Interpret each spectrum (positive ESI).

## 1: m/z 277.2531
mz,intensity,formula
277.2531,999,C19H33O+ (precursor)
274.2534,6,
259.2422,12,C19H31+ (loss of H2O)
237.1103,6,
233.2269,6,C17H29+ (loss of C2H4O)
213.9229,6,
211.2057,16,C14H27O+ (loss of C5H6)
175.1485,7,C13H19+
163.1486,5,
161.1326,10,C12H17+
151.1118,15,C10H15O+
147.1172,20,C11H15+
138.0997,8,
137.1326,6,C10H17+
137.0963,155,C9H13O+
135.1171,13,C10H15+
133.1013,29,C10H13+
125.0597,6,
123.1170,16,C9H15+
123.0806,29,C8H11O+
121.1014,45,C9H13+
119.0857,29,C9H11+
115.0756,18,
111.0806,57,C7H11O+
109.1014,45,C8H13+
109.0651,7,C7H9O+
107.0857,19,C8H11+
105.0701,21,C8H9+
Annotation?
The ion is C19H33O+. It comes off at 6.4 min.

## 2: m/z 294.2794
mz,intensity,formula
294.2796,999,C19H36NO+ (precursor)
278.2563,36,
277.2531,378,C19H33O+ (loss of NH3)
276.2690,184,C19H34N+ (loss of H2O)
137.0962,15,C9H13O+
124.1123,156,C8H14N+
110.0966,15,
100.0758,29,C5H10NO+
What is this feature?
The ion is C19H36NO+. It comes off at 6.4 min.

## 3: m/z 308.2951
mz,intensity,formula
308.2951,999,C20H38NO+ (precursor)
125.1155,20,
124.1122,540,C8H14N+
Which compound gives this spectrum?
The ion is C20H38NO+. It comes off at 6.4 min.
Candidates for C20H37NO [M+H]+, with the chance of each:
1-(8-methyl-8-azabicyclo[3.2.1]octan-3-yl)dodecan-1-one, CCCCCCCCCCCC(=O)C1CC2CCC(C1)N2C 0.33
1-(9-azabicyclo[3.3.1]nonan-3-yl)dodecan-1-one, CCCCCCCCCCCC(=O)C1CC2CCCC(C1)N2 0.05
something else 0.62

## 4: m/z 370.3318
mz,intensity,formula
370.3322,999,C22H44NO3+ (precursor)
353.3250,96,
352.3216,653,C22H42NO2+ (loss of H2O)
338.3058,35,C21H40NO2+ (loss of CH4O)
334.3108,107,C22H40NO+ (loss of 2 H2O)
328.2635,27,
310.3111,28,C20H40NO+ (loss of C2H4O2)
154.1229,22,
124.1122,43,C8H14N+
Which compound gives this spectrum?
Ion C22H44NO3+, likely [M+H]+ of C22H43NO3; structure open. It comes off at 6.4 min.

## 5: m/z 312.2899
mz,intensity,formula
312.2900,700,C19H38NO2+ (precursor)
295.2829,112,
294.2796,999,C19H36NO+ (loss of H2O)
277.2531,170,C19H33O+ (loss of H2O + NH3)
276.2690,105,C19H34N+ (loss of 2 H2O)
124.1123,45,C8H14N+
Which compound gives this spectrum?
The ion is C19H38NO2+. It comes off at 6.4 min.

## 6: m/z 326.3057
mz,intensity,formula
326.3059,726,C20H40NO2+ (precursor)
308.2955,156,C20H38NO+ (loss of H2O)
308.2590,45,
295.2830,120,
294.2796,999,C19H36NO+ (loss of CH4O)
286.1806,63,
277.2531,186,C19H33O+ (loss of CH7NO)
276.2690,95,C19H34N+ (loss of CH6O2)
124.1123,64,C8H14N+
Annotation?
Ion C20H40NO2+, likely [M+H]+ of C20H39NO2; structure open. It comes off at 6.4 min.

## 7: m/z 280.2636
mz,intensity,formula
280.2640,999,C18H34NO+ (precursor)
264.2409,30,
263.2575,12,
263.2374,285,C18H31O+ (loss of NH3)
262.2534,148,C18H32N+ (loss of H2O)
239.1271,9,
239.0895,13,
137.0964,17,C9H13O+
125.1155,10,
124.1124,192,C8H14N+
123.0806,24,C8H11O+
121.1013,16,C9H13+
111.0806,12,C7H11O+
110.0966,9,
109.1014,15,C8H13+
100.0759,29,C5H10NO+
Best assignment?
The ion is C18H34NO+. It comes off at 6.4 min.

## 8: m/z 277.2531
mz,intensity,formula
277.2532,999,C19H33O+ (precursor)
259.2429,18,C19H31+ (loss of H2O)
237.1102,24,
237.0979,14,
236.9389,17,
213.9230,20,
211.2060,18,C14H27O+ (loss of C5H6)
169.0864,8,
161.1329,14,C12H17+
151.1124,13,C10H15O+
149.1327,10,C11H17+
147.1171,20,C11H15+
138.0995,9,
137.0964,176,C9H13O+
135.1169,16,C10H15+
133.1014,43,C10H13+
125.0963,9,C8H13O+
125.0597,25,
123.1170,17,C9H15+
123.0807,51,C8H11O+
121.1012,37,C9H13+
119.0857,33,C9H11+
115.0756,55,
111.0806,60,C7H11O+
109.1013,59,C8H13+
109.0650,13,C7H9O+
107.0856,20,C8H11+
105.0700,24,C8H9+
Annotation?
The ion is C19H33O+. It comes off at 6.4 min.

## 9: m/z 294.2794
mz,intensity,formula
294.2797,999,C19H36NO+ (precursor)
278.2564,40,
277.2531,391,C19H33O+ (loss of NH3)
276.2691,188,C19H34N+ (loss of H2O)
137.0963,15,
124.1123,168,C8H14N+
110.0966,15,
100.0758,39,C5H10NO+
Best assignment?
The ion is C19H36NO+. It comes off at 6.5 min.

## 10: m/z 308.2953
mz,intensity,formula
308.2953,999,C20H38NO+ (precursor)
291.2686,26,C20H35O+ (loss of NH3)
290.2847,34,C20H36N+ (loss of H2O)
125.1156,21,
124.1123,525,C8H14N+
Identity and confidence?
The ion is C20H38NO+. It comes off at 6.5 min.

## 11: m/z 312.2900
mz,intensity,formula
312.2899,821,C19H38NO2+ (precursor)
295.2828,120,
294.2794,999,C19H36NO+ (loss of H2O)
281.2672,105,
280.2638,898,C18H34NO+ (loss of CH4O)
277.2531,163,C19H33O+ (loss of H2O + NH3)
276.2690,102,C19H34N+ (loss of 2 H2O)
263.2372,141,C18H31O+ (loss of CH7NO)
262.2532,54,C18H32N+ (loss of CH6O2)
124.1122,76,C8H14N+
What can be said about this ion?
The ion is C19H38NO2+. It comes off at 6.5 min.

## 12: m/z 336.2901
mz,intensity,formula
336.2903,677,C21H38NO2+ (precursor)
319.2831,74,
318.2797,602,C21H36NO+ (loss of H2O)
301.2724,112,
300.2691,999,C21H34N+ (loss of 2 H2O)
294.2795,33,
122.0602,145,C7H8NO+
120.0810,64,C8H10N+
Identity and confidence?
Ion C21H38NO2+, likely [M+H]+ of C21H37NO2; structure open. It comes off at 6.5 min.

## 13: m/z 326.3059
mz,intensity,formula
326.3058,817,C20H40NO2+ (precursor)
309.2986,36,
308.2952,275,C20H38NO+ (loss of H2O)
295.2829,117,
294.2795,999,C19H36NO+ (loss of CH4O)
291.2687,43,C20H35O+ (loss of H2O + NH3)
286.1806,39,
277.2530,187,C19H33O+ (loss of CH7NO)
276.2690,105,C19H34N+ (loss of CH6O2)
124.1122,70,C8H14N+
Annotation?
Ion C20H40NO2+, likely [M+H]+ of C20H39NO2; structure open. It comes off at 6.5 min.

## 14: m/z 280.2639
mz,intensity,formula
280.2639,999,C18H34NO+ (precursor)
264.2405,38,
263.2373,369,C18H31O+ (loss of NH3)
262.2533,173,C18H32N+ (loss of H2O)
137.0962,20,C9H13O+
124.1123,162,C8H14N+
110.0966,14,
100.0758,36,C5H10NO+
Best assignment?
The ion is C18H34NO+. It comes off at 6.5 min.

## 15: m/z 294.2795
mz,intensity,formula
294.2797,999,C19H36NO+ (precursor)
278.2563,30,
277.2531,393,C19H33O+ (loss of NH3)
276.2691,185,C19H34N+ (loss of H2O)
137.0963,20,C9H13O+
124.1123,177,C8H14N+
121.1014,13,
110.0966,16,C7H12N+
100.0759,34,C5H10NO+
Identity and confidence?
The ion is C19H36NO+. It comes off at 6.5 min.

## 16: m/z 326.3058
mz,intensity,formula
326.3057,688,C20H40NO2+ (precursor)
309.2985,130,
308.2951,999,C20H38NO+ (loss of H2O)
294.2795,43,C19H36NO+ (loss of CH4O)
291.2687,180,C20H35O+ (loss of H2O + NH3)
290.2846,103,C20H36N+ (loss of 2 H2O)
124.1122,46,C8H14N+
Which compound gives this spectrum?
Ion C20H40NO2+, likely [M+H]+ of C20H39NO2; structure open. It comes off at 6.6 min.
Candidates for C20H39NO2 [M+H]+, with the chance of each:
2-amino-1-hydroxyicos-11-en-3-one, CCCCCCCCC=CCCCCCCCC(=O)C(N)CO 0.07
CCCCCCCCCCCC1CC(O)CC2(CCCCN2)O1 (in silico) 0.03
something else 0.90

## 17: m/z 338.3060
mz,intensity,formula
338.3059,575,C21H40NO2+ (precursor)
321.2988,143,
320.2954,999,C21H38NO+ (loss of H2O)
303.2878,35,
303.2687,119,C21H35O+ (loss of H2O + NH3)
302.2848,281,C21H36N+ (loss of 2 H2O)
126.0916,94,C7H12NO+
124.1124,45,C8H14N+
Which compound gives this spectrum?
Ion C21H40NO2+, likely [M+H]+ of C21H39NO2; structure open. It comes off at 6.6 min.

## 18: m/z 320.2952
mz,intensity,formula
320.2953,999,C21H38NO+ (precursor)
303.2687,87,C21H35O+ (loss of NH3)
302.2849,113,C21H36N+ (loss of H2O)
302.2485,106,
280.2639,155,C18H34NO+ (loss of C3H4)
279.1936,46,
279.1569,21,
279.1211,102,
263.2375,36,C18H31O+ (loss of C3H7N)
169.0863,20,
137.0963,38,C9H13O+
135.1170,22,C10H15+
127.0758,18,
124.1123,126,C8H14N+
123.1167,19,C9H15+
123.0808,31,C8H11O+
122.0967,21,C8H12N+
121.1012,20,C9H13+
119.0857,19,C9H11+
115.0755,36,
113.0598,39,
111.0804,33,C7H11O+
111.0442,19,
109.1013,24,C8H13+
109.0649,17,C7H9O+
107.0857,24,C8H11+
101.0597,29,
100.0759,42,C5H10NO+
Annotation?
Best ion formula, uncertain: C21H38NO+. It comes off at 6.6 min.

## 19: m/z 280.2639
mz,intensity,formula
280.2640,999,C18H34NO+ (precursor)
264.2407,42,
263.2374,388,C18H31O+ (loss of NH3)
262.2534,198,C18H32N+ (loss of H2O)
262.2168,13,
137.0963,19,C9H13O+
124.1123,185,C8H14N+
110.0966,15,
100.0758,31,C5H10NO+
What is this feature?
The ion is C18H34NO+. Co-elutes with scan 18, which gives this ion as a fragment: possibly formed in the source. It comes off at 6.6 min.

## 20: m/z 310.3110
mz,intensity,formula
310.3108,999,C20H40NO+ (precursor)
293.3035,22,
292.3003,203,C20H38N+ (loss of H2O)
What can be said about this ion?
The ion is C20H40NO+. It comes off at 6.6 min.

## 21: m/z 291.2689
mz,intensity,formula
291.2694,999,C20H35O+ (precursor)
274.2539,19,
273.2590,13,C20H33+ (loss of H2O)
273.2429,9,
272.2377,19,
251.1262,13,
251.0891,9,
250.9556,12,
227.9384,27,
225.2220,10,C15H29O+ (loss of C5H6)
170.0897,7,
169.0866,15,
161.1330,10,C12H17+
151.1122,12,C10H15O+
149.1331,9,C11H17+
147.1173,14,C11H15+
137.0964,162,C9H13O+
135.1172,22,C10H15+
133.1015,26,C10H13+
123.1172,14,C9H15+
123.0807,35,C8H11O+
121.1014,37,C9H13+
119.0858,26,C9H11+
111.0807,50,C7H11O+
109.1013,42,C8H13+
109.0652,14,C7H9O+
107.0857,19,C8H11+
105.0701,24,C8H9+
Which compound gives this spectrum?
The ion is C20H35O+. It comes off at 6.7 min.

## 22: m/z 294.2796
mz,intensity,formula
294.2797,999,C19H36NO+ (precursor)
278.2565,24,
277.2531,239,C19H33O+ (loss of NH3)
276.2690,137,C19H34N+ (loss of H2O)
237.1104,8,
137.0962,13,C9H13O+
124.1123,126,C8H14N+
123.0806,14,C8H11O+
121.1015,11,C9H13+
110.0967,12,C7H12N+
109.1014,10,C8H13+
100.0759,23,C5H10NO+
Which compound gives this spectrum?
The ion is C19H36NO+. It comes off at 6.7 min.

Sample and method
Source: Streptomyces sp.
Acquired on: Q Exactive
Study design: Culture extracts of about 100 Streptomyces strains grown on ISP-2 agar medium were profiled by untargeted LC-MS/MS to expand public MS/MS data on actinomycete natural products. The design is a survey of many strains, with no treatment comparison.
Medium: ISP-2 agar
Method: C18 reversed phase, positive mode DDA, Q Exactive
Material: culture extract
Extract: methanol
Time: 14 days
Project: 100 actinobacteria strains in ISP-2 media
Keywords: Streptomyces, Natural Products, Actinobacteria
